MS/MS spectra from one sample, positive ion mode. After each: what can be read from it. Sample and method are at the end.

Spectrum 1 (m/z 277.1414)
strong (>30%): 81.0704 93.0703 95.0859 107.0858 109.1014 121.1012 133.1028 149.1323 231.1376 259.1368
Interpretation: Assigned ions: 231.1376 C15H19O2+, 149.1323 C11H17+, 107.0858 C8H11+, 93.0703 C7H9+. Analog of 7alpha-Hydroxydehydrocostus lactone (C=C1CCC2(O)C(=C)C(=O)OC2C2C(=C)CCC12); mass difference +30.0106, +CH2O. Formula C16H20O4, [M+H]+. Treat the relationship as a lead only. RT = 3.6 min

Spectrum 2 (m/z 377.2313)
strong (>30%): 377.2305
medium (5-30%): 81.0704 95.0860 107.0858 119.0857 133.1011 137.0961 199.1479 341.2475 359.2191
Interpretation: Assigned ions: 137.0961 C9H13O+, 119.0857 C9H11+, 107.0858 C8H11+, 95.0860 C7H11+. The ion is C22H33O5+. Confidence 1.00. RT = 3.5 min

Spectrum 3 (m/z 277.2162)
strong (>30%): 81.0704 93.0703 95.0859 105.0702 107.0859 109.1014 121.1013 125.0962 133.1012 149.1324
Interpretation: Fragments: 149.1324 C11H17+, 107.0859 C8H11+, 93.0703 C7H9+. Tentative composition C18H29O2+. Confidence 0.80. RT = 3.5 min

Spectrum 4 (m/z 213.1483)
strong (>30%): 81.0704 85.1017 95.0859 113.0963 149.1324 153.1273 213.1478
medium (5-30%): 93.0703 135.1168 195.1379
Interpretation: Peaks explained: 153.1273 C10H17O+, 113.0963 C7H13O+, 95.0859 C7H11+, 85.1017 C6H13+. The ion is C12H21O3+. Confidence 0.99. RT = 3.6 min

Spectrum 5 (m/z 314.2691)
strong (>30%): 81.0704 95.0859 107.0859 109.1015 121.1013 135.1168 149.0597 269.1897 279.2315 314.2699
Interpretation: Fragment formulas: 279.2315 C18H31O2+, 95.0859 C7H11+. Likely formula C18H32O3 ([M+NH4]+, ion C18H36NO3+). Confidence 0.93. RT = 3.5 min

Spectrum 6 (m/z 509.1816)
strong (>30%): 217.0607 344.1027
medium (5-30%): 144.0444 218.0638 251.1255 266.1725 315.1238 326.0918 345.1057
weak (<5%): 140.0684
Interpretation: Not annotated. RT = 3.7 min

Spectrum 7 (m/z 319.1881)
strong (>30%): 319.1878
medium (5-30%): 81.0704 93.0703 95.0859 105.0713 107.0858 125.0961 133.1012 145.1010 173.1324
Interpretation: Unknown. RT = 3.6 min

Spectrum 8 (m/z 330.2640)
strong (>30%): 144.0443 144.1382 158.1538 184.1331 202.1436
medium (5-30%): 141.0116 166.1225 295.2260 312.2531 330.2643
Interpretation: Fragments: 202.1436 C10H20NO3+, 184.1331 C10H18NO2+. The ion is C18H36NO4+. Confidence 0.98. RT = 3.6 min

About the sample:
Study organism: Homo sapiens
Mass spectrometer: Q Exactive
Preparation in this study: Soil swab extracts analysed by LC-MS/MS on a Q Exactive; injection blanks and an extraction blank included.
Health: post rupture
Material: soil beneath corpse left hip
Treatment: corpse decomposition
Time: 10 days since placement
Setting: pine forest
Title: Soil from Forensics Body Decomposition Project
